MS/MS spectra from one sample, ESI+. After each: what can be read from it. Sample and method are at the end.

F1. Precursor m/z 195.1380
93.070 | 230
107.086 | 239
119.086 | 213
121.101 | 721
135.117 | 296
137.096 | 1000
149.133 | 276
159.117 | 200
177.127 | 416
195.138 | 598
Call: Ion formula C12H19O2+; adduct and structure open. RT 6.9 min.
Peak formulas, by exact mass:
- 93.070 = C7H9+ loss of C5H10O2
- 107.086 = C8H11+ loss of C4H8O2
- 119.086 = C9H11+ loss of C3H8O2
- 135.117 = C10H15+ loss of C2H4O2
- 137.096 = C9H13O+ loss of C3H6O
- 149.133 = C11H17+ loss of CH2O2
- 159.117 = C12H15+ loss of 2 H2O
- 177.127 = C12H17O+ loss of H2O
- 195.138 = precursor

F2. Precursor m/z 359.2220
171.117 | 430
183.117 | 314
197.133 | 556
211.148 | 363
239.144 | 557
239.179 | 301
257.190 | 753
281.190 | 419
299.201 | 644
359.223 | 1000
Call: Ion formula C22H31O4+; adduct and structure open. RT 6.7 min.
Peak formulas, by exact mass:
- 171.117 = C13H15+ loss of C9H16O4
- 183.117 = C14H15+ loss of C8H16O4
- 197.133 = C15H17+ loss of C7H14O4
- 211.148 = C16H19+ loss of C6H12O4
- 239.144 = C17H19O+ loss of C5H12O3
- 239.179 = C18H23+ loss of C4H8O4
- 257.190 = C18H25O+ loss of C4H6O3
- 281.190 = C20H25O+ loss of C2H6O3
- 299.201 = C20H27O2+ loss of C2H4O2
- 359.223 = precursor

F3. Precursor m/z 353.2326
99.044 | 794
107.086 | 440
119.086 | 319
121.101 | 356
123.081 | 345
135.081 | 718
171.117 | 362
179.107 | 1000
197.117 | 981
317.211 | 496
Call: Ion formula C20H33O5+; adduct and structure open. RT 6.7 min.
Peak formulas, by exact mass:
- 99.044 = C5H7O2+
- 107.086 = C8H11+
- 119.086 = C9H11+
- 135.081 = C9H11O+
- 171.117 = C13H15+ loss of C7H18O5
- 179.107 = C11H15O2+ loss of C9H18O3
- 197.117 = C11H17O3+ loss of C9H16O2
- 317.211 = C20H29O3+ loss of 2 H2O

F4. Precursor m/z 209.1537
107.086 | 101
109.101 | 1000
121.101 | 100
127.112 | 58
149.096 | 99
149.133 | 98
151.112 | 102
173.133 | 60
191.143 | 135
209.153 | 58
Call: Ion formula C13H21O2+; adduct and structure open. RT 6.8 min.
Peak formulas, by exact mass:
- 107.086 = C8H11+ loss of C5H10O2
- 109.101 = C8H13+ loss of C5H8O2
- 127.112 = C8H15O+ loss of C5H6O
- 149.096 = C10H13O+ loss of C3H8O
- 149.133 = C11H17+ loss of C2H4O2
- 151.112 = C10H15O+ loss of C3H6O
- 173.133 = C13H17+ loss of 2 H2O
- 191.143 = C13H19O+ loss of H2O
- 209.153 = precursor

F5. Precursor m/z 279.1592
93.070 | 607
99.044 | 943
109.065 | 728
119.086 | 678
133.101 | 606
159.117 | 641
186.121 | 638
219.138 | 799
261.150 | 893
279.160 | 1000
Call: Ion formula C16H23O4+; adduct and structure open. RT 6.9 min.
Candidates, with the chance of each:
- CC1CCC2C(C)C(=O)OC3OC4(C)CCC1C32COO4 as [M+H-H2O]+: 15%
- CC(C=O)=CC(C)C1OC2(C)OC(C=CC23CO3)C1C as [M+H]+: 9%
- CC1CC2C(C)C(=O)OC3OC4(C)CCC(C1C)C32OO4 as [M+H-H2O]+: 6%
- something else: 70%
Peak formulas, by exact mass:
- 93.070 = C7H9+ loss of C9H14O4
- 99.044 = C5H7O2+ loss of C11H16O2
- 109.065 = C7H9O+ loss of C9H14O3
- 119.086 = C9H11+ loss of C7H12O4
- 133.101 = C10H13+ loss of C6H10O4
- 159.117 = C12H15+ loss of C4H8O4
- 219.138 = C14H19O2+ loss of C2H4O2
- 279.160 = precursor

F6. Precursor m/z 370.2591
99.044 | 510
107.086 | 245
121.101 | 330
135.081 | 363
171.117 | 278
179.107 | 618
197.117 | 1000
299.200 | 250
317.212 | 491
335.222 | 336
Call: Ion formula C20H36NO5+; adduct and structure open. RT 6.8 min.
Peak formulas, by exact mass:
- 99.044 = C5H7O2+
- 107.086 = C8H11+
- 135.081 = C9H11O+
- 171.117 = C13H15+ loss of C7H21NO5
- 179.107 = C11H15O2+ loss of C9H21NO3
- 197.117 = C11H17O3+ loss of C9H19NO2
- 299.200 = C20H27O2+ loss of H9NO3
- 317.212 = C20H29O3+ loss of 2 H2O + NH3
- 335.222 = C20H31O4+ loss of H2O + NH3

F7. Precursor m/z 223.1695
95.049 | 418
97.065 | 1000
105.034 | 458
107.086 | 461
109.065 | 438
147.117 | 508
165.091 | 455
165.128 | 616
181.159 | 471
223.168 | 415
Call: Ion formula C14H23O2+; adduct and structure open. RT 6.8 min.
Peak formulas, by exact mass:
- 95.049 = C6H7O+ loss of C8H16O
- 97.065 = C6H9O+ loss of C8H14O
- 105.034 = C7H5O+ loss of C7H18O
- 107.086 = C8H11+ loss of C6H12O2
- 109.065 = C7H9O+ loss of C7H14O
- 147.117 = C11H15+ loss of C3H8O2
- 165.091 = C10H13O2+ loss of C4H10
- 165.128 = C11H17O+ loss of C3H6O
- 181.159 = C12H21O+ loss of C2H2O
- 223.168 = precursor

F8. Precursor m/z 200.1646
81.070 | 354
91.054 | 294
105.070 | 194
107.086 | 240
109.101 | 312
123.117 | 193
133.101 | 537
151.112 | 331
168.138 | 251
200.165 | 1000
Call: Ion formula C11H22NO2+; adduct and structure open. RT 6.8 min.
Peak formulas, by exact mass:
- 81.070 = C6H9+ loss of C5H13NO2
- 91.054 = C7H7+ loss of C4H15NO2
- 105.070 = C8H9+ loss of C3H13NO2
- 107.086 = C8H11+ loss of C3H11NO2
- 109.101 = C8H13+ loss of C3H9NO2
- 123.117 = C9H15+ loss of C2H7NO2
- 133.101 = C10H13+ loss of CH9NO2
- 151.112 = C10H15O+ loss of CH7NO
- 168.138 = C10H18NO+ loss of CH4O
- 200.165 = precursor

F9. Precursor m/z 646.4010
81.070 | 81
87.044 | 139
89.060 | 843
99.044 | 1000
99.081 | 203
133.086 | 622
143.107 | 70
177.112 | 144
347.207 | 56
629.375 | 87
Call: Ion C29H60NO14+, likely [M+NH4]+ of C29H56O14; structure open. Likely class: Carboxylic acids and derivatives. RT 6.9 min.
Candidates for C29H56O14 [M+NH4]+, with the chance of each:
- C#CCOCCOCCOCCOCCOCCOCCOCCOCCOCCOCCOCCOCCOCCO: 21%
- something else: 79%
Peak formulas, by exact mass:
- 81.070 = C6H9+
- 87.044 = C4H7O2+
- 89.060 = C4H9O2+
- 99.044 = C5H7O2+
- 99.081 = C6H11O+
- 133.086 = C6H13O3+
- 143.107 = C8H15O2+
- 177.112 = C8H17O4+
- 347.207 = C17H31O7+
- 629.375 = C29H57O14+ loss of NH3

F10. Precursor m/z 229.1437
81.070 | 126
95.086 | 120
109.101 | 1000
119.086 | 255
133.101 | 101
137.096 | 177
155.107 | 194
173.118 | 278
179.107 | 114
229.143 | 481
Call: Ion C12H21O4+, likely [M+H]+ of C12H20O4; structure open. RT 6.7 min.
Peak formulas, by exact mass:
- 81.070 = C6H9+ loss of C6H12O4
- 95.086 = C7H11+ loss of C5H10O4
- 109.101 = C8H13+ loss of C4H8O4
- 119.086 = C9H11+ loss of C3H10O4
- 133.101 = C10H13+ loss of C2H8O4
- 137.096 = C9H13O+ loss of C3H8O3
- 155.107 = C9H15O2+ loss of C3H6O2
- 173.118 = C9H17O3+ loss of C3H4O
- 179.107 = C11H15O2+ loss of CH6O2
- 229.143 = precursor

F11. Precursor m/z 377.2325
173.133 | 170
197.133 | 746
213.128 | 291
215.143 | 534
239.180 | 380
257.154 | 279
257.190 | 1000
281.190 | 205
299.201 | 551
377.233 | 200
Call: Ion formula C22H33O5+; adduct and structure open. RT 6.7 min.
Peak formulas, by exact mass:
- 173.133 = C13H17+
- 197.133 = C15H17+ loss of C7H16O5
- 213.128 = C15H17O+ loss of C7H16O4
- 215.143 = C15H19O+ loss of C7H14O4
- 239.180 = C18H23+ loss of C4H10O5
- 257.154 = C17H21O2+ loss of C5H12O3
- 257.190 = C18H25O+ loss of C4H8O4
- 281.190 = C20H25O+ loss of C2H8O4
- 299.201 = C20H27O2+ loss of C2H6O3
- 377.233 = precursor

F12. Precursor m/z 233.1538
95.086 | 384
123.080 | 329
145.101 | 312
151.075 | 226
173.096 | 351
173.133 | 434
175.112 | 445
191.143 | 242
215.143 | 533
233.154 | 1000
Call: Ion formula C15H21O2+; adduct and structure open. RT 6.8 min.
Peak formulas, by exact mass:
- 95.086 = C7H11+ loss of C8H10O2
- 145.101 = C11H13+ loss of C4H8O2
- 151.075 = C9H11O2+ loss of C6H10
- 173.096 = C12H13O+ loss of C3H8O
- 173.133 = C13H17+ loss of C2H4O2
- 175.112 = C12H15O+ loss of C3H6O
- 191.143 = C13H19O+ loss of C2H2O
- 215.143 = C15H19O+ loss of H2O
- 233.154 = precursor

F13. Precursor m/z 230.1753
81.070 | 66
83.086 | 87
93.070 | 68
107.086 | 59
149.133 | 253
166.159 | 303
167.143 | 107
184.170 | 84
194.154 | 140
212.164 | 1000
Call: Ion C12H24NO3+, likely [M+H]+ of C12H23NO3; structure open. Likely class: Fatty Acyls. RT 6.7 min.
Candidates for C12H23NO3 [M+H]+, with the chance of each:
- 12-amino-12-oxododecanoic acid, NC(=O)CCCCCCCCCCC(=O)O (in silico): 21%
- something else: 79%
Peak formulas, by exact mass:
- 81.070 = C6H9+ loss of C6H15NO3
- 83.086 = C6H11+ loss of C6H13NO3
- 93.070 = C7H9+ loss of C5H15NO3
- 107.086 = C8H11+ loss of C4H13NO3
- 149.133 = C11H17+ loss of CH7NO3
- 166.159 = C11H20N+ loss of CH2O2 + H2O
- 167.143 = C11H19O+ loss of CH5NO2
- 184.170 = C11H22NO+ loss of CH2O2
- 194.154 = C12H20NO+ loss of 2 H2O
- 212.164 = C12H22NO2+ loss of H2O

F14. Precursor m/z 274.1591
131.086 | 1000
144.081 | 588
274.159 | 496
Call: Ion C20H20N+, likely [M+H]+ of C20H19N; structure open. RT 6.9 min.
Peak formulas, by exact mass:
- 131.086 = C10H11+ loss of C10H9N
- 144.081 = C10H10N+ loss of C10H10
- 274.159 = precursor

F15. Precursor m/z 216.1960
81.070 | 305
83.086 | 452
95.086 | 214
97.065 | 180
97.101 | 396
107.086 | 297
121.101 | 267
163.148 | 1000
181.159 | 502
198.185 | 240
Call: Ion formula C12H26NO2+; adduct and structure open. RT 6.9 min.
Peak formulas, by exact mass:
- 81.070 = C6H9+ loss of C6H17NO2
- 83.086 = C6H11+ loss of C6H15NO2
- 95.086 = C7H11+ loss of C5H15NO2
- 97.065 = C6H9O+ loss of C6H17NO
- 97.101 = C7H13+ loss of C5H13NO2
- 107.086 = C8H11+ loss of C4H15NO2
- 163.148 = C12H19+ loss of 2 H2O + NH3
- 181.159 = C12H21O+ loss of H2O + NH3
- 198.185 = C12H24NO+ loss of H2O

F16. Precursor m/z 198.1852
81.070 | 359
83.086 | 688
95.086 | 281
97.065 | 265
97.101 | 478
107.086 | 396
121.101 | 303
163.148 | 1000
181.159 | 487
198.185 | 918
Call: Ion formula C12H24NO+; adduct and structure open. RT 6.9 min.
Peak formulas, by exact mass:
- 81.070 = C6H9+ loss of C6H15NO
- 83.086 = C6H11+ loss of C6H13NO
- 95.086 = C7H11+ loss of C5H13NO
- 97.065 = C6H9O+ loss of C6H15N
- 97.101 = C7H13+ loss of C5H11NO
- 107.086 = C8H11+ loss of C4H13NO
- 163.148 = C12H19+ loss of H2O + NH3
- 181.159 = C12H21O+ loss of NH3
- 198.185 = precursor

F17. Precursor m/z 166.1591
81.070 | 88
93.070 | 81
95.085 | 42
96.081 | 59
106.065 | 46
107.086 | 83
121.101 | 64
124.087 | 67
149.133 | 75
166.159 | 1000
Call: Ion formula C11H20N+; adduct and structure open. Possibly formed in the source. RT 6.7 min.
Peak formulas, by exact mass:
- 81.070 = C6H9+ loss of C5H11N
- 93.070 = C7H9+ loss of C4H11N
- 95.085 = C7H11+ loss of C4H9N
- 96.081 = C6H10N+ loss of C5H10
- 107.086 = C8H11+ loss of C3H9N
- 149.133 = C11H17+ loss of NH3
- 166.159 = precursor

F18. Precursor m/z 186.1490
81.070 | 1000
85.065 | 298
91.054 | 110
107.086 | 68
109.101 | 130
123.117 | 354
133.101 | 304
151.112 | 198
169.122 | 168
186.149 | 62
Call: Ion formula C10H20NO2+; adduct and structure open. RT 6.8 min.
Peak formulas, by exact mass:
- 81.070 = C6H9+ loss of C4H11NO2
- 85.065 = C5H9O+ loss of C5H11NO
- 91.054 = C7H7+ loss of C3H13NO2
- 107.086 = C8H11+ loss of C2H9NO2
- 109.101 = C8H13+ loss of C2H7NO2
- 123.117 = C9H15+ loss of CH5NO2
- 133.101 = C10H13+ loss of 2 H2O + NH3
- 151.112 = C10H15O+ loss of H2O + NH3
- 169.122 = C10H17O2+ loss of NH3
- 186.149 = precursor

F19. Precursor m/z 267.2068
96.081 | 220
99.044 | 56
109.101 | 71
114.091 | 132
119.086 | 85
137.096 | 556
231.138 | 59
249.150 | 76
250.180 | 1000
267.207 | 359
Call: Ion formula C15H27N2O2+; adduct and structure open. RT 6.7 min.
Peak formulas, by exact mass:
- 96.081 = C6H10N+ loss of C9H17NO2
- 99.044 = C5H7O2+ loss of C10H20N2
- 109.101 = C8H13+ loss of C7H14N2O2
- 114.091 = C6H12NO+ loss of C9H15NO
- 119.086 = C9H11+ loss of C6H16N2O2
- 137.096 = C9H13O+ loss of C6H14N2O
- 250.180 = C15H24NO2+ loss of NH3
- 267.207 = precursor

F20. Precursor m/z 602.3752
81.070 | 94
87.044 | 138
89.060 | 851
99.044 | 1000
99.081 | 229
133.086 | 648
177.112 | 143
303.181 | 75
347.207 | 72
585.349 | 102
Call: Ion C27H56NO13+, likely [M+NH4]+ of C27H52O13; structure open. RT 6.8 min.
Peak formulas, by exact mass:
- 81.070 = C6H9+
- 87.044 = C4H7O2+
- 89.060 = C4H9O2+
- 99.044 = C5H7O2+
- 99.081 = C6H11O+
- 133.086 = C6H13O3+
- 177.112 = C8H17O4+
- 303.181 = C15H27O6+
- 585.349 = C27H53O13+ loss of NH3

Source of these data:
Source given for the study: environmental samples
MS platform: Q Exactive
Study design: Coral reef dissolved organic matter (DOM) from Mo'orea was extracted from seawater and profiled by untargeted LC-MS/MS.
Material: seawater DOM (PPL extract)
Setting: coral reef, Mo'orea
Method: Q Exactive LC-MS/MS, PPL extract
Title: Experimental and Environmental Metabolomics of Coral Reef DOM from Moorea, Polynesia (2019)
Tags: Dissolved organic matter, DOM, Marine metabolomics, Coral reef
